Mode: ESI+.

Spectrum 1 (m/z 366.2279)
59.0496	6.1 [C3H7O+]
95.0854	2.9
173.0961	5.5 [C12H13O+ loss of C8H19NO4]
187.1118	4.2 [C13H15O+ loss of C7H17NO4]
197.0961	2.6
209.1325	10.3
210.1365	2.2
211.1118	27.1
211.1478	3.1
212.1151	4.7
225.1277	2.5
249.1635	7.9 [C19H21+ loss of CH11NO5]
267.1738	100.0 [C19H23O+ loss of CH9NO4]
268.1771	23.6
269.1806	2.6
285.1841	24.6 [C19H25O2+ loss of CH7NO3]
286.1874	6.6
295.1687	3.2
313.1789	19.4 [C20H25O3+ loss of 2 H2O + NH3]
314.1821	5.3
331.1897	39.5 [C20H27O4+ loss of H2O + NH3]
332.1930	10.4
Ion C20H32NO5+, likely [M+NH4]+ of C20H28O5; structure open. Likely class: Prenol lipids. Observed at 3.3 min.

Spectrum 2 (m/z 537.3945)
70.0654	7.8 [C4H8N+]
72.0811	7.3 [C4H10N+]
84.0809	100.0 [C5H10N+]
85.0850	6.0
86.0964	18.2 [C5H12N+]
120.0822	7.1
126.0238	5.4
129.0677	7.6
129.1040	28.0
130.0502	8.3 [C5H8NO3+]
130.0864	32.6 [C6H12NO2+]
133.1030	4.2
137.0600	8.8 [C8H9O2+]
147.0788	9.1
147.1151	22.1
148.0040	23.8
180.1048	5.8
337.2581	4.4 [C17H37O6+]
501.3709	14.5 [C30H49N2O4+ loss of 2 H2O]
502.3701	7.2
519.3829	8.5 [C30H51N2O5+ loss of H2O]
537.3898	41.2 [precursor]
Ion C30H53N2O6+, likely [M+H]+ of C30H52N2O6; structure open. Likely class: Steroids and steroid derivatives. Observed at 3.2 min.
Ranked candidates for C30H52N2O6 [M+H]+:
  Lys-bMCA, CC(CCC(=O)NC(CCCCN)C(=O)O)C1CCC2C3C(O)C(O)C4CC(O)CCC4(C)C3CCC12C (in silico) (0.07)
  Lys-CA, CC(CCC(=O)NC(CCCCN)C(=O)O)C1CCC2C3C(O)CC4CC(O)CCC4(C)C3CC(O)C12C (0.05)
  none of these (0.88)

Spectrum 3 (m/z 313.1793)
81.0699	3.8
95.0855	6.4 [C7H11+]
107.0855	4.0
109.1012	3.2
143.0856	3.1
147.0805	9.3 [C10H11O+ loss of C10H14O2]
161.0961	3.3
169.1013	3.2
173.0961	11.8 [C12H13O+ loss of C8H12O2]
187.1119	9.6 [C13H15O+ loss of C7H10O2]
197.0963	4.7 [C14H13O+ loss of C6H12O2]
199.1121	3.7
209.1327	11.3 [C16H17+ loss of C4H8O3]
210.1377	3.4
211.1118	39.6 [C15H15O+ loss of C5H10O2]
212.1154	7.5
225.1274	5.1 [C16H17O+ loss of C4H8O2]
249.1636	9.1 [C19H21+ loss of CH2O2 + H2O]
267.1738	100.0 [C19H23O+ loss of CH2O2]
268.1772	25.0
269.1891	5.6 [C19H25O+ loss of CO2]
313.1794	10.3 [precursor]
The ion is C20H25O3+. Observed at 3.3 min.

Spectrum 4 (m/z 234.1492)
56.9656	8.2
81.0707	6.8 [C6H9+ loss of C8H11NO2]
88.0224	8.1
91.0551	8.2 [C7H7+ loss of C7H13NO2]
93.0707	6.3 [C7H9+ loss of C7H11NO2]
105.0710	6.9 [C8H9+ loss of C6H11NO2]
107.0867	8.9 [C8H11+ loss of C6H9NO2]
109.1014	11.2 [C8H13+ loss of C6H7NO2]
119.0869	6.7
133.1013	29.9 [C10H13+ loss of C4H7NO2]
151.1117	17.7 [C10H15O+ loss of C4H5NO]
161.0981	7.8
175.0755	44.8 [C11H11O2+ loss of C3H9N]
179.1094	14.0
188.1099	10.1
189.0930	6.1
201.1150	61.2 [C13H15NO+•]
202.1184	12.9
215.1313	8.7
216.1383	100.0 [C14H18NO+ loss of H2O]
217.1414	17.8
234.1487	34.4 [precursor]
The ion is C14H20NO2+. Observed at 2.7 min.

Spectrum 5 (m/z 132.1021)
69.0702	4.9 [C5H9+ loss of CH5NO2]
86.0965	100.0 [C5H12N+ loss of CH2O2]
87.0997	7.3
88.0043	3.8
88.0220	2.2
97.0093	3.8
99.0031	4.9
105.0699	5.3
122.0193	10.0
132.1020	2.7 [precursor]
Ion C6H14NO2+, likely [M+H]+ of C6H13NO2; structure open. Likely class: Carboxylic acids and derivatives. Observed at 3.1 min.
Ranked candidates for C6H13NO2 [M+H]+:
  Leucine, CC(C)CC(N)C(=O)O (0.21)
  Isoleucine, CCC(C)C(N)C(=O)O (0.13)
  Norleucine, CCCCC(N)C(=O)O (0.03)
  none of these (0.63)

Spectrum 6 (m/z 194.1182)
56.9655	2.0
58.0656	17.9 [C3H8N+ loss of C8H8O2]
70.0661	4.3 [C4H8N+ loss of C7H8O2]
72.0815	2.0
84.0809	9.5 [C5H10N+ loss of C6H6O2]
86.0965	6.8 [C5H12N+ loss of C6H4O2]
91.0552	5.1 [C7H7+ loss of C4H9NO2]
93.0708	3.7 [C7H9+ loss of C4H7NO2]
107.0503	4.5 [C7H7O+ loss of C4H9NO]
107.0866	4.4 [C8H11+ loss of C3H5NO2]
110.0714	7.3
120.0812	6.3 [C8H10N+ loss of C3H6O2]
133.1027	4.0
135.0442	59.3 [C8H7O2+ loss of C3H9N]
135.0818	2.2
136.0494	6.0
149.0964	9.1 [C10H13O+ loss of CH3NO]
149.9635	2.2
150.0565	2.0
183.0266	5.5
192.0319	4.2
194.1177	100.0 [precursor]
The ion is C11H16NO2+. Observed at 2.0 min.

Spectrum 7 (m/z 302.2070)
70.0654	16.3 [C4H8N+]
72.0810	100.0 [C4H10N+]
84.0808	9.3 [C5H10N+]
86.0964	61.8 [C5H12N+]
110.0725	10.7
120.0808	12.8 [C8H10N+ loss of C6H18N2O4]
121.0286	11.0 [C7H5O2+ loss of C7H23N3O2]
129.1023	9.5 [C6H13N2O+ loss of C8H15NO3]
130.0865	6.0 [C6H12NO2+ loss of C8H16N2O2]
132.1020	19.5 [C6H14NO2+ loss of C8H14N2O2]
143.1180	50.0 [C7H15N2O+ loss of C7H13NO3]
144.1020	7.1 [C7H14NO2+ loss of C7H14N2O2]
157.1334	17.7 [C8H17N2O+ loss of C6H11NO3]
159.0938	12.6
171.1127	43.4 [C8H15N2O2+ loss of C6H13NO2]
185.1324	7.1
197.0809	22.4
203.1391	21.8 [C9H19N2O3+ loss of C5H9NO]
239.1791	7.6
267.1736	10.7
285.1844	11.0
287.1386	8.6
Ion C14H28N3O4+, likely [M+H]+ of C14H27N3O4; structure open. Observed at 2.0 min.
Ranked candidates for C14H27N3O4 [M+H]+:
  Ala-Ile-Val, CCC(C)C(NC(=O)C(C)N)C(=O)NC(C(=O)O)C(C)C (0.08)
  Ala-Val-Ile, CCC(C)C(NC(=O)C(NC(=O)C(C)N)C(C)C)C(=O)O (0.07)
  none of these (0.85)

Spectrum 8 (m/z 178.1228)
56.9657	3.8
58.0656	20.2 [C3H8N+ loss of C8H8O]
79.0549	2.0 [C6H7+ loss of C5H9NO]
81.0705	3.5 [C6H9+ loss of C5H7NO]
88.0215	11.2
91.0552	17.7 [C7H7+ loss of C4H9NO]
93.0710	4.5 [C7H9+ loss of C4H7NO]
95.0501	4.1 [C6H7O+ loss of C5H9N]
105.0699	8.6 [C8H9+ loss of C3H7NO]
107.0867	2.2 [C8H11+ loss of C3H5NO]
119.0493	47.5 [C8H7O+ loss of C3H9N]
119.0871	8.5
120.0540	3.8
120.0824	5.2
132.0481	9.7
133.1015	22.2 [C10H13+ loss of CH3NO]
143.0876	3.4
147.0446	2.2
151.1138	10.7
155.9774	4.1
161.0982	13.5
178.1227	100.0 [precursor]
The ion is C11H16NO+. Observed at 2.5 min.
Ranked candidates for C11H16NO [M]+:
  (2-formylphenyl)methyl-trimethylazanium, C[N+](C)(C)Cc1ccccc1C=O (0.16)
  trimethyl(phenacyl)azanium, C[N+](C)(C)CC(=O)c1ccccc1 (0.09)
  (3-formylphenyl)methyl-trimethylazanium, C[N+](C)(C)Cc1cccc(C=O)c1 (0.06)
  none of these (0.69)

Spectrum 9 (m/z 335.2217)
81.0700	24.6 [C6H9+]
95.0855	21.5 [C7H11+]
107.0855	27.0 [C8H11+]
109.1013	32.5 [C8H13+]
121.1012	20.1 [C9H13+]
126.0221	18.2
133.1013	19.3 [C10H13+]
135.1169	23.8 [C10H15+]
145.1013	28.2 [C11H13+ loss of C9H18O4]
147.1169	22.3 [C11H15+ loss of C9H16O4]
159.1167	25.2 [C12H15+ loss of C8H16O4]
173.1327	18.0 [C13H17+ loss of C7H14O4]
183.1746	21.1 [C12H23O+ loss of C8H8O3]
210.1126	49.3
253.1948	40.9 [C19H25+ loss of CH6O4]
257.1285	27.4
285.1225	30.3
299.1996	100.0 [C20H27O2+ loss of 2 H2O]
300.2031	24.5
302.1615	50.5
303.1375	18.7
317.2102	23.6 [C20H29O3+ loss of H2O]
The ion is C20H31O4+. Observed at 3.2 min.

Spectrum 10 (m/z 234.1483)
59.0496	5.2 [C3H7O+ loss of C11H13NO]
84.0816	2.5 [C5H10N+ loss of C9H10O2]
86.0965	4.8 [C5H12N+ loss of C9H8O2]
120.0811	3.5 [C8H10N+ loss of C6H10O2]
130.1230	8.1 [C7H16NO+ loss of C7H4O]
137.0843	3.2 [C8H11NO+•]
147.0679	3.3 [C9H9NO+•]
148.0758	19.2 [C9H10NO+ loss of C5H10O]
150.0934	4.2
164.1073	2.8 [C10H14NO+ loss of C4H6O]
176.1070	21.3 [C11H14NO+ loss of C3H6O]
177.1129	2.9
188.1071	3.9 [C12H14NO+ loss of C2H6O]
190.1256	3.7
192.1019	3.8 [C11H14NO2+ loss of C3H6]
192.1385	25.6 [C12H18NO+ loss of C2H2O]
193.1425	5.1
201.1181	2.9
212.0502	3.1
216.1383	25.5 [C14H18NO+ loss of H2O]
217.1416	4.9
234.1487	100.0 [precursor]
The ion is C14H20NO2+. Observed at 2.2 min.

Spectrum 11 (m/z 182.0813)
113.9637	17.0
131.9743	8.5
136.0759	85.8 [C8H10NO+ loss of CH2O2]
137.0794	8.4
141.9586	2.9
159.9691	3.6
164.0705	100.0 [C9H10NO2+ loss of H2O]
165.0741	13.3
Ion C9H12NO3+, likely [M+H]+ of C9H11NO3; structure open. Observed at 2.7 min.

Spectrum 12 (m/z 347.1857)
59.0496	17.6 [C3H7O+]
81.0700	12.0 [C6H9+]
95.0864	11.3 [C7H11+]
107.0856	11.6 [C8H11+]
147.0805	10.9 [C10H11O+]
203.1069	22.7 [C13H15O2+ loss of C7H12O3]
209.1328	15.7 [C16H17+ loss of C4H10O5]
225.1275	35.9 [C16H17O+ loss of C4H10O4]
225.1673	11.8
243.1740	17.7 [C17H23O+ loss of C3H4O4]
265.1580	14.6 [C19H21O+ loss of CH6O4]
267.1736	25.6 [C19H23O+ loss of CH4O4]
283.1685	100.0 [C19H23O2+ loss of CH2O2 + H2O]
284.1717	25.2
285.1840	14.3 [C19H25O2+ loss of CH2O3]
289.1790	36.9 [C18H25O3+ loss of C2H2O2]
295.1732	14.1
311.1686	12.3
313.1792	41.1
329.1744	59.1 [C20H25O4+ loss of H2O]
330.1766	17.4
331.1899	29.2
The ion is C20H27O5+. Observed at 2.9 min.

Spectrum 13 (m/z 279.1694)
70.0654	2.1 [C4H8N+]
86.0965	12.0 [C5H12N+ loss of C10H11NO3]
120.0809	100.0 [C8H10N+ loss of C7H13NO3]
121.0842	10.2
132.1021	5.0 [C6H14NO2+ loss of C9H9NO]
233.1646	3.2 [C14H21N2O+ loss of CH2O2]
279.1695	4.4 [precursor]
C15H22N2O3, seen as [M+H]+. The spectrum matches H-Phe-Leu-OH, CC(C)CC(NC(=O)C(N)Cc1ccccc1)C(=O)O (MSI level 2). Alternative with the same formula: Phenylalanylisoleucine (CCC(C)C(NC(=O)C(N)Cc1ccccc1)C(=O)O). (Organic acids and derivatives / Carboxylic acids and derivatives). Observed at 2.1 min.

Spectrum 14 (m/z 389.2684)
81.0699	15.3 [C6H9+]
93.0698	13.2 [C7H9+]
95.0854	27.8 [C7H11+]
107.0855	12.3 [C8H11+]
119.0856	12.1 [C9H11+]
121.1012	13.1 [C9H13+]
133.1013	12.2 [C10H13+]
145.1012	17.2 [C11H13+]
147.1168	12.5 [C11H15+]
149.0233	29.1 [C8H5O3+]
157.1011	21.3 [C12H13+]
159.1167	19.8 [C12H15+]
197.1326	14.0 [C15H17+ loss of C9H20O4]
211.1482	18.7 [C16H19+ loss of C8H18O4]
225.1636	13.3 [C17H21+ loss of C7H16O4]
317.2256	12.4 [C24H29+ loss of H8O4]
335.2360	27.2 [C24H31O+ loss of 3 H2O]
353.2471	100.0 [C24H33O2+ loss of 2 H2O]
354.2504	32.7
371.2577	64.6 [C24H35O3+ loss of H2O]
372.2611	19.8
389.2687	10.9 [precursor]
The ion is C24H37O4+. Likely class: Steroids and steroid derivatives. Observed at 3.4 min.

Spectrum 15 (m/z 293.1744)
91.0542	28.9 [C7H7+]
95.0855	16.5 [C7H11+ loss of C10H14O4]
97.0648	12.2 [C6H9O+ loss of C11H16O3]
107.0492	11.9 [C7H7O+ loss of C10H18O3]
107.0855	12.0 [C8H11+ loss of C9H14O4]
109.1013	10.0 [C8H13+ loss of C9H12O4]
119.0856	11.9 [C9H11+ loss of C8H14O4]
133.1015	10.4 [C10H13+ loss of C7H12O4]
151.1120	14.6 [C10H15O+ loss of C7H10O3]
159.1169	12.9 [C12H15+ loss of C5H10O4]
171.1168	14.7 [C13H15+ loss of C4H10O4]
173.0963	16.2 [C12H13O+ loss of C5H12O3]
200.2010	14.3
201.1640	18.5 [C15H21+ loss of C2H4O4]
211.1480	18.2 [C16H19+ loss of CH6O4]
219.1742	14.4 [C15H23O+ loss of C2H2O3]
229.1585	100.0 [C16H21O+ loss of CH2O2 + H2O]
230.1621	22.0
247.1689	79.7 [C16H23O2+ loss of CH2O2]
248.1723	21.5
275.1680	16.9
293.1744	47.6 [precursor]
Ion C17H25O4+, likely [M+H]+ of C17H24O4; structure open. Observed at 3.4 min.
Ranked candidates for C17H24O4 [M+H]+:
  Aquilarabietic acid K, CC1(C(=O)O)CCCC2(C)C3CCC(=O)CC3C(=O)CC12 (0.40)
  CC1(C(=O)O)CCCC2(C)C1CCC13OC1C(=O)CCC23 (0.06)
  CC1(C(=O)O)CCCC2(C)C1CCC1=CC(=O)CCC12O (0.05)
  none of these (0.49)

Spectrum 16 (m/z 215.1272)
67.0546	10.5
69.0708	4.3
70.0659	4.7
81.0700	10.6 [C6H9+ loss of C5H10O4]
83.0499	5.2 [C5H7O+ loss of C6H12O3]
91.0542	21.2 [C7H7+ loss of C4H12O4]
93.0709	7.5 [C7H9+ loss of C4H10O4]
105.0699	11.5 [C8H9+ loss of C3H10O4]
107.0856	16.9 [C8H11+ loss of C3H8O4]
109.1012	38.0 [C8H13+ loss of C3H6O4]
119.0860	7.2
123.1169	7.9 [C9H15+ loss of C2H4O4]
133.1013	100.0 [C10H13+ loss of CH6O4]
134.1049	13.1
143.0875	6.3
151.1117	61.6 [C10H15O+ loss of CH2O2 + H2O]
152.1151	6.8
161.0960	21.8
169.1248	7.4
179.1067	19.0
197.1204	5.7
215.1310	30.1
C11H18O4, [M+H]+: 2-Undecenedioic acid or an isomer (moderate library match). O=C(O)C=CCCCCCCCC(=O)O. Observed at 2.8 min.

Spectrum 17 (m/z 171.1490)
55.0547	9.5 [C4H7+ loss of C5H12N2O]
56.0499	9.5 [C3H6N+ loss of C6H13NO]
69.0707	6.8 [C5H9+ loss of C4H10N2O]
72.0446	50.6 [C3H6NO+ loss of C6H13N]
72.0810	50.3 [C4H10N+ loss of C5H9NO]
83.0856	19.0 [C6H11+ loss of C3H8N2O]
84.0809	9.4 [C5H10N+ loss of C4H9NO]
86.0965	56.3 [C5H12N+ loss of C4H7NO]
89.0709	83.1 [C3H9N2O+ loss of C6H10]
89.9408	5.8
107.9515	5.5
109.1012	10.2 [C8H13+ loss of CH6N2O]
122.0194	21.6
125.9613	10.2
126.0914	9.8 [C7H12NO+ loss of C2H7N]
130.9665	16.2
132.0054	7.1
143.1181	21.0 [C7H15N2O+ loss of C2H4]
148.9771	39.8
150.0143	38.4
154.1226	20.5 [C9H16NO+ loss of NH3]
171.1492	100.0 [precursor]
Ion C9H19N2O+, likely [M+H]+ of C9H18N2O; structure open. Observed at 1.8 min.
Ranked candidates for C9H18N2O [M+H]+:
  3-Cyclohexyl-1,1-dimethylurea, CN(C)C(=O)NC1CCCCC1 (0.16)
  none of these (0.84)

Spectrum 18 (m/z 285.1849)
81.0700	25.4 [C6H9+]
86.0973	29.4
95.0855	38.5 [C7H11+ loss of C12H14O2]
109.1013	21.3 [C8H13+ loss of C11H12O2]
121.0649	85.1 [C8H9O+ loss of C11H16O]
133.1014	21.0 [C10H13+ loss of C9H12O2]
138.0915	28.0
145.1012	24.4 [C11H13+ loss of C8H12O2]
167.0338	19.9
169.1011	23.0 [C13H13+ loss of C6H12O2]
173.0962	51.5 [C12H13O+ loss of C7H12O]
185.0968	19.1 [C13H13O+ loss of C6H12O]
187.1119	46.0 [C13H15O+ loss of C6H10O]
197.0995	20.3
199.1120	21.8 [C14H15O+ loss of C5H10O]
211.1120	55.7 [C15H15O+ loss of C4H10O]
213.1274	47.5 [C15H17O+ loss of C4H8O]
225.1275	25.1 [C16H17O+ loss of C3H8O]
239.1796	19.9 [C18H23+ loss of CH2O2]
267.1738	100.0 [C19H23O+ loss of H2O]
268.1773	26.5
285.1839	39.5 [precursor]
Precursor ion composition C19H25O2+; no structure assigned. Observed at 2.9 min.

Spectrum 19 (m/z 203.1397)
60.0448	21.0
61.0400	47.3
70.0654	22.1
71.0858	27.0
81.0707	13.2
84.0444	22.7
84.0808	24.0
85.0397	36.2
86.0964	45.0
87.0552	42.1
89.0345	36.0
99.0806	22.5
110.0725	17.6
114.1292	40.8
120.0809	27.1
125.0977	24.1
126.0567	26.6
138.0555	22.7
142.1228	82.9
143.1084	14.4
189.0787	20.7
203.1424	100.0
Not annotated. Observed at 2.0 min.

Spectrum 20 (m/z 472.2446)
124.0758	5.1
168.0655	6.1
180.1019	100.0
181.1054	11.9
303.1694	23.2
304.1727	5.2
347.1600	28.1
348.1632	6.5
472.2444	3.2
No annotation. Observed at 3.3 min.

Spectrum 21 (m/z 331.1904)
81.0700	5.2 [C6H9+]
95.0854	7.4 [C7H11+]
107.0855	26.1 [C8H11+]
109.1012	6.3 [C8H13+]
121.1012	5.8 [C9H13+]
133.1013	6.8 [C10H13+ loss of C10H14O4]
145.1013	6.2 [C11H13+ loss of C9H14O4]
147.0805	100.0 [C10H11O+ loss of C10H16O3]
148.0838	12.4
149.1325	4.9 [C11H17+ loss of C9H10O4]
161.0959	11.8 [C11H13O+ loss of C9H14O3]
173.0961	11.5 [C12H13O+ loss of C8H14O3]
187.1118	7.1 [C13H15O+ loss of C7H12O3]
211.1117	10.5 [C15H15O+ loss of C5H12O3]
225.1274	6.5 [C16H17O+ loss of C4H10O3]
267.1737	40.8 [C19H23O+ loss of CH2O2 + H2O]
268.1770	9.9
285.1840	5.5 [C19H25O2+ loss of CH2O2]
313.1789	24.4 [C20H25O3+ loss of H2O]
314.1822	7.3
315.1954	5.9
331.1897	17.1 [precursor]
The ion is C20H27O4+. Observed at 3.1 min.

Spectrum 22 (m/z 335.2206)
81.0700	19.8 [C6H9+]
93.0698	23.1 [C7H9+]
95.0855	28.9 [C7H11+]
107.0856	20.2 [C8H11+]
109.1012	20.4 [C8H13+]
121.1012	22.7 [C9H13+]
133.1030	19.6
135.1169	21.0 [C10H15+]
147.1170	31.5 [C11H15+ loss of C9H16O4]
149.1326	20.9 [C11H17+ loss of C9H14O4]
159.1190	18.2
193.1225	16.5 [C12H17O2+ loss of C8H14O2]
213.1639	15.5 [C16H21+ loss of C4H10O4]
229.1947	18.2 [C17H25+ loss of C3H6O4]
253.1948	32.8 [C19H25+ loss of CH6O4]
271.2050	64.0 [C19H27O+ loss of CH2O2 + H2O]
272.2087	14.1
289.2154	100.0 [C19H29O2+ loss of CH2O2]
290.2189	26.2
299.1992	22.9 [C20H27O2+ loss of 2 H2O]
305.2101	16.5 [C19H29O3+ loss of CH2O]
317.2100	38.7 [C20H29O3+ loss of H2O]
Ion C20H31O4+, likely [M+H]+ of C20H30O4; structure open. Observed at 3.4 min.
Ranked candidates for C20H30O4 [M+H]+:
  C=CC1(C)CC(O)C2(CCC3C(C)(C(=O)O)CCCC3(C)C2=O)C1 (0.21)
  CC12CCOC1C1C(=O)CC3C(C)(C(=O)O)CCCC3(C)C1CC2 (0.09)
  CC1(C2CO2)CC2CCC3C(C)(C(=O)O)CCCC3(C)C23OC3C1 (0.07)
  none of these (0.63)

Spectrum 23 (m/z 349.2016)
81.0700	15.8 [C6H9+]
86.0965	26.6
95.0855	16.5 [C7H11+]
105.0699	14.3 [C8H9+]
119.0857	16.6 [C9H11+]
123.1169	45.7 [C9H15+]
145.1013	15.6 [C11H13+]
147.1170	22.9 [C11H15+]
193.1226	55.9 [C12H17O2+ loss of C8H12O3]
225.1674	13.6
227.1792	13.2 [C17H23+ loss of C3H6O5]
243.1741	17.5 [C17H23O+ loss of C3H6O4]
267.1741	18.4 [C19H23O+ loss of CH6O4]
269.1893	18.9 [C19H25O+ loss of CH4O4]
285.1845	30.1 [C19H25O2+ loss of CH2O2 + H2O]
287.1997	16.6 [C19H27O2+ loss of CH2O3]
289.1790	33.6 [C18H25O3+ loss of C2H4O2]
303.1947	52.8 [C19H27O3+ loss of CH2O2]
304.1982	14.2
331.1905	22.1 [C20H27O4+ loss of H2O]
333.2055	100.0
349.2007	19.0 [precursor]
Precursor ion composition C20H29O5+; no structure assigned. Observed at 2.8 min.

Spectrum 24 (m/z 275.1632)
81.0700	8.6 [C6H9+ loss of C11H14O3]
95.0856	17.7 [C7H11+ loss of C10H12O3]
97.0648	7.2 [C6H9O+ loss of C11H14O2]
105.0700	7.5 [C8H9+ loss of C9H14O3]
107.0491	23.5 [C7H7O+ loss of C10H16O2]
107.0857	7.8 [C8H11+ loss of C9H12O3]
109.1011	19.9 [C8H13+ loss of C9H10O3]
121.0649	8.1 [C8H9O+ loss of C9H14O2]
121.1012	12.1 [C9H13+ loss of C8H10O3]
126.0220	6.7
133.0649	16.7 [C9H9O+ loss of C8H14O2]
145.1018	6.6 [C11H13+ loss of C6H10O3]
147.0806	50.0 [C10H11O+ loss of C7H12O2]
147.1173	7.3 [C11H15+ loss of C6H8O3]
150.0935	6.7
159.0804	17.2 [C11H11O+ loss of C6H12O2]
171.1170	7.8 [C13H15+ loss of C4H8O3]
173.0962	16.8 [C12H13O+ loss of C5H10O2]
211.1484	10.7 [C16H19+ loss of CH2O2 + H2O]
229.1587	43.5 [C16H21O+ loss of CH2O2]
230.1621	8.6
275.1637	100.0 [precursor]
The ion is C17H23O3+. Observed at 3.2 min.

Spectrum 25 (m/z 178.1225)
58.0656	19.8 [C3H8N+ loss of C8H8O]
73.0649	7.7 [C4H9O+ loss of C7H7N]
84.0814	3.7 [C5H10N+ loss of C6H6O]
88.0224	5.6
91.0542	18.5 [C7H7+ loss of C4H9NO]
93.0707	2.3 [C7H9+ loss of C4H7NO]
105.0711	5.2 [C8H9+ loss of C3H7NO]
117.0909	6.9
119.0492	55.1 [C8H7O+ loss of C3H9N]
119.0857	7.9 [C9H11+ loss of C2H5NO]
120.0541	6.2
120.0823	3.9
121.0658	1.9
123.0808	7.6 [C8H11O+ loss of C3H5N]
133.1012	8.9 [C10H13+ loss of CH3NO]
147.0439	6.5
151.1139	9.4
155.9768	5.7
161.0978	4.9
172.9538	2.0
174.9877	4.2
178.1227	100.0 [precursor]
Ion C11H16NO+, likely [M+H]+ of C11H15NO; structure open. Observed at 2.4 min.

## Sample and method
Species: Mus musculus
MS platform: Q-Exactive
Preparation in this study: Fecal pellets extracted with 50/50 water/methanol; LC-MS/MS on a Q-Exactive.
Study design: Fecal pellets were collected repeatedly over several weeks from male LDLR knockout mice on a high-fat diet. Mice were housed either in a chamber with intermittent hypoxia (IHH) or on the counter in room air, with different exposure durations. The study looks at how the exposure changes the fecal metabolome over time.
Sample: latitude and longitude as deposited: 32.84 N, 117.26 W; time: collection 4; dose: 8 weeks; treatment: room air control; genotype: LDLR knockout; material: feces; medium: high-fat diet; extract: 50/50 water/methanol; setting: On counter; cage: 3
Dataset: Mouse Fecal Metabolites
